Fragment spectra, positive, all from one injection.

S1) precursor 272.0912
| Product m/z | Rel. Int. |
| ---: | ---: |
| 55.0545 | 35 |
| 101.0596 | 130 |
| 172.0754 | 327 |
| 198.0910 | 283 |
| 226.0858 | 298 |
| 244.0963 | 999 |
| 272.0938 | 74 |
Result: Ion formula C15H14NO4+; adduct and structure open. Likely class: Carboxylic acids and derivatives. Confidence 0.99. Observed at 592 s.
Assigned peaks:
m/z 272.0938 C15H14NO4+ (precursor)
m/z 244.0963 C14H14NO3+ loss of CO
m/z 226.0858 C14H12NO2+ loss of CH2O2
m/z 198.0910 C13H12NO+ loss of C2H2O3
m/z 172.0754 C11H10NO+
m/z 101.0596 C5H9O2+
Chance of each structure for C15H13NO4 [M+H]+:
12% O=Cc1ccc2n1C(Cc1ccc(O)cc1)C(=O)OC2
88% none of these

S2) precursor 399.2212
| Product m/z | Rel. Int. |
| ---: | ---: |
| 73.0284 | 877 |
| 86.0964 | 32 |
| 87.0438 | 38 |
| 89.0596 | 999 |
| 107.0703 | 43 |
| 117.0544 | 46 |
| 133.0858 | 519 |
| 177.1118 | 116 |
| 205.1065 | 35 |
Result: C17H35O10+; most likely C17H34O10 as [M+H]+. No structure assigned. Confidence 0.92. Observed at 595 s.
Assigned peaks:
m/z 177.1118 C8H17O4+
m/z 133.0858 C6H13O3+
m/z 117.0544 C5H9O3+
m/z 107.0703 C4H11O3+
m/z 89.0596 C4H9O2+
m/z 73.0284 C3H5O2+
Chance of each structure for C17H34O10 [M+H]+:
17% O=COCCOCCOCCOCCOCCOCCOCCOCCO (in silico)
15% O=C(O)CCOCCOCCOCCOCCOCCOCCOCCO
68% none of these

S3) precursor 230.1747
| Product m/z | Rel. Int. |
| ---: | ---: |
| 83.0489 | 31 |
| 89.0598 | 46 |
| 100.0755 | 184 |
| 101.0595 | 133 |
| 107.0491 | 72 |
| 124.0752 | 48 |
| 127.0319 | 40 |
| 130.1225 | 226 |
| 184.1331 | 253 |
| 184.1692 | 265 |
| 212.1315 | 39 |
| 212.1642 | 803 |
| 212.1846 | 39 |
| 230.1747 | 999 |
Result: C12H24NO3+; most likely C12H23NO3 as [M+H]+. No structure assigned. Confidence 0.95. Observed at 591 s.
Assigned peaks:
m/z 230.1747 C12H24NO3+ (precursor)
m/z 212.1642 C12H22NO2+ loss of H2O
m/z 184.1692 C11H22NO+ loss of CH2O2
m/z 184.1331 C10H18NO2+ loss of C2H6O
m/z 130.1225 C7H16NO+
m/z 124.0752 C7H10NO+
m/z 107.0491 C7H7O+
m/z 101.0595 C5H9O2+
m/z 100.0755 C5H10NO+
Chance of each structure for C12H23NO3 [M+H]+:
18% 6-(hexylamino)-6-oxohexanoic acid, CCCCCCNC(=O)CCCCC(=O)O
4% 2-(2,3-dimethylpentanoylamino)-3-methylbutanoic acid, CCC(C)C(C)C(=O)NC(C(=O)O)C(C)C
4% 2-(heptanoylamino)pentanoic acid, CCCCCCC(=O)NC(CCC)C(=O)O
74% none of these

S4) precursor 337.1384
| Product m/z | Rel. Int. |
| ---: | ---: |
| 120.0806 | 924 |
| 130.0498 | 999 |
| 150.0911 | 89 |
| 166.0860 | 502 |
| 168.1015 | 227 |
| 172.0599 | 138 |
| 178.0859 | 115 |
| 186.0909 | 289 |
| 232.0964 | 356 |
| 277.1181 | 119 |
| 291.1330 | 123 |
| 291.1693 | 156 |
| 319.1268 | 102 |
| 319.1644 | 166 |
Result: C16H21N2O6+; most likely C16H20N2O6 as [M+H]+. No structure assigned. Likely class: Carboxylic acids and derivatives. Confidence 0.94. Observed at 592 s.
Assigned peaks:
m/z 291.1330 C15H19N2O4+ loss of CH2O2
m/z 277.1181 C14H17N2O4+ loss of C2H4O2
m/z 232.0964 C13H14NO3+
m/z 186.0909 C12H12NO+
m/z 178.0859 C10H12NO2+
m/z 172.0599 C7H10NO4+
m/z 168.1015 C9H14NO2+
m/z 166.0860 C9H12NO2+
m/z 150.0911 C9H12NO+
m/z 130.0498 C5H8NO3+
m/z 120.0806 C8H10N+
Chance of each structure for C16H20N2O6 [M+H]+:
19% CC(=O)NC(CCC(=O)NC(Cc1ccccc1)C(=O)O)C(=O)O (in silico)
81% none of these

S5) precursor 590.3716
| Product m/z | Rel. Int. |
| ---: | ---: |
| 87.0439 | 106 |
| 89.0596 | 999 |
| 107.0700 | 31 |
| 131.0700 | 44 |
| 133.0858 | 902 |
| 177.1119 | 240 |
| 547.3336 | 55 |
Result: C26H56NO13+; most likely C26H52O13 as [M+NH4]+. No structure assigned. Confidence 0.94. Observed at 593 s.
Assigned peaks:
m/z 547.3336 C24H51O13+ loss of C2H5N
m/z 177.1119 C8H17O4+
m/z 133.0858 C6H13O3+
m/z 131.0700 C6H11O3+
m/z 89.0596 C4H9O2+
m/z 87.0439 C4H7O2+
Chance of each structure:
19% CC(C)(C)OC(=O)COCCOCCOCCOCCOCCOCCOCCOCCOCCOCCO as [M+NH4]+
7% NCCOCCOCCOCCOCCOCCOCCOCCOCCOCCOCCOCCOCCO as [M+H]+
5% CCOCCOCCOCCOCCOCCOCCOCCOCCOCCOCCOCCC(=O)OC as [M+NH4]+
4% OCCOCCOCCOCCOCCOCCNCCOCCOCCOCCOCCOCCOCCO as [M+H]+
4% C1COCCOCCOCCOCCOCCOCCOCCOCCOCCOCCOCCOCCO1 as [M+NH4]+
61% none of these

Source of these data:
Sample origin: Homo sapiens
Sample metadata: method: LC-MS/MS positive, data-dependent MS2 setting IE2; material: stool; treatment: vegan diet; extract: wet
Dataset: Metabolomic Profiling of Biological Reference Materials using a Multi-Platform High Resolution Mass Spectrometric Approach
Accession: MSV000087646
